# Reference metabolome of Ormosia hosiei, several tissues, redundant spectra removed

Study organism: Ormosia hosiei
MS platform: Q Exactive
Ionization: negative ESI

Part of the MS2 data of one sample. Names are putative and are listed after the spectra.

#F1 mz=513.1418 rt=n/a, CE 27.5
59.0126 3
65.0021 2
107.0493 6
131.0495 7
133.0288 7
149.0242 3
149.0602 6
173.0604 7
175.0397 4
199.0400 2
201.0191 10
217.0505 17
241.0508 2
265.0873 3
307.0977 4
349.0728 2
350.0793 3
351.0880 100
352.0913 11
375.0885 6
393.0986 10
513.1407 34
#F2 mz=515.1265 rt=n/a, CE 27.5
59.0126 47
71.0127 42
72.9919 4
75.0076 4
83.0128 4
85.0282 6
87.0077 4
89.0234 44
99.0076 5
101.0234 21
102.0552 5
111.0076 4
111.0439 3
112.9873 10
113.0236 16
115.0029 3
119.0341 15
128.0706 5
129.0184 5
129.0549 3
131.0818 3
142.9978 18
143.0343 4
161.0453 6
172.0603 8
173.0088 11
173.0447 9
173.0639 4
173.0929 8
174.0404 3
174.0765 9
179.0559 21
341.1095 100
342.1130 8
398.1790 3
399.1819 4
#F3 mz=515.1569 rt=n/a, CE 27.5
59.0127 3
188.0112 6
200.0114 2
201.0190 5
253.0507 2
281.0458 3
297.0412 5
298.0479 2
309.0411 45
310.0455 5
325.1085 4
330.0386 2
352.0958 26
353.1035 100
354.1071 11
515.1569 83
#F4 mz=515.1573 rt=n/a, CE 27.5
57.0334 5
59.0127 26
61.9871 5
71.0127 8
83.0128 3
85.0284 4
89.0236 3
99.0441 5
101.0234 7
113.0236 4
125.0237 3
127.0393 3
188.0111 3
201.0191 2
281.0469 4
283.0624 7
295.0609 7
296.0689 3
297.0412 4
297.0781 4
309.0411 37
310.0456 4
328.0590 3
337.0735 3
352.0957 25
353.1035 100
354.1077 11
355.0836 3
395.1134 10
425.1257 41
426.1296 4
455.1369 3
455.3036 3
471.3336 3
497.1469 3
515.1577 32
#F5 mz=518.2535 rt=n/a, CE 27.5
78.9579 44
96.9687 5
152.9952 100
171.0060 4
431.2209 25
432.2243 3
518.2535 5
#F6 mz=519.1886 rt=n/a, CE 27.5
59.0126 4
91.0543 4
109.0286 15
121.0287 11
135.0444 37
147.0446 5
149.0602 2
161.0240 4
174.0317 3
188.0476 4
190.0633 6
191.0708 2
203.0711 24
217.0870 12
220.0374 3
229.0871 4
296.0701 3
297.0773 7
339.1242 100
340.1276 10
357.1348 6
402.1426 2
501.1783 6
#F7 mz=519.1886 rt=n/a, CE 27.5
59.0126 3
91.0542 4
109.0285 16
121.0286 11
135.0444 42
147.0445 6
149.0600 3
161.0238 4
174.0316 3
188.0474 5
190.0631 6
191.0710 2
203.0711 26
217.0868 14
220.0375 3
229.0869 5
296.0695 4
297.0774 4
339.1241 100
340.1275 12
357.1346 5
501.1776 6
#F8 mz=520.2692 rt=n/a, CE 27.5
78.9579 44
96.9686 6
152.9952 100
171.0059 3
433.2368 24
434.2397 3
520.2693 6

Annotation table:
F1 (513.1418): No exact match. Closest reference: Gerberinside, Cc1cccc2oc(=O)cc(OC3OC(CO)C(O)C(O)C3O)c12 ([M-H]- 337.0929), shifted by +176.0473 (+C10H8O3). That gives C26H26O11 ([M-H]-). The formula is firmer than the structure.
Peaks:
- 131.0495 C9H7O-
- 149.0602 C9H9O2-
- 173.0604 C11H9O2-
- 175.0397 C10H7O3-
- 217.0505 C12H9O4-
- 307.0977 C19H15O4-
- 351.0880 C20H15O6-
- 393.0986 C22H17O7-
- 513.1407 C26H25O11- precursor
F2 (515.1265): C17H25F2N4O10S- fits the precursor and fragments; [M-H]- of C17H26F2N4O10S. Structure not assigned.
Peaks:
- 172.0603 C8H11FNS-
- 173.0929 C7H13N2O3-
F3 (515.1569): C26H27O11-; most likely C26H28O11 as [M-H]-. No structure assigned.
Peaks:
- 297.0412 C16H9O6-
- 309.0411 C17H9O6-
- 352.0958 C20H16O6-•
- 353.1035 C20H17O6-
- 515.1569 C26H27O11- precursor
F4 (515.1573): C26H27O11-; most likely C26H28O11 as [M-H]-. No structure assigned.
Peaks:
- 113.0236 C5H5O3-
- 281.0469 C16H9O5-
- 283.0624 C16H11O5-
- 295.0609 C17H11O5-
- 309.0411 C17H9O6-
- 352.0957 C20H16O6-•
- 353.1035 C20H17O6-
- 395.1134 C22H19O7-
- 425.1257 C23H21O8-
- 515.1577 C26H27O11- precursor
F5 (518.2535): Lipid LPS 18:3 (C24H42NO9P, [M-H]-); chains and positions are not fixed.
Peaks:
- 152.9952 C3H6O5P-
- 431.2209 C21H36O7P-
- 518.2535 C24H41NO9P- precursor
F6 (519.1886): C26H31O11-; most likely C26H32O11 as [M-H]-. No structure assigned.
Peaks:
- 121.0287 C7H5O2-
- 135.0444 C8H7O2-
- 147.0446 C9H7O2-
- 203.0711 C12H11O3-
- 217.0870 C13H13O3-
- 229.0871 C14H13O3-
- 297.0773 C17H13O5-
- 339.1242 C20H19O5-
- 357.1348 C20H21O6-
- 501.1783 C26H29O10-
F7 (519.1886): C26H31O11-; most likely C26H32O11 as [M-H]-. No structure assigned.
Peaks:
- 121.0286 C7H5O2-
- 135.0444 C8H7O2-
- 147.0445 C9H7O2-
- 203.0711 C12H11O3-
- 217.0868 C13H13O3-
- 229.0869 C14H13O3-
- 297.0774 C17H13O5-
- 339.1241 C20H19O5-
- 357.1346 C20H21O6-
- 501.1776 C26H29O10-
F8 (520.2692): C24H43NO9P-; most likely C24H44NO9P as [M-H]-. No structure assigned. Likely class: Glycerophospholipids.
Peaks:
- 152.9952 C3H6O5P-
- 433.2368 C21H38O7P-
- 520.2693 C24H43NO9P- precursor
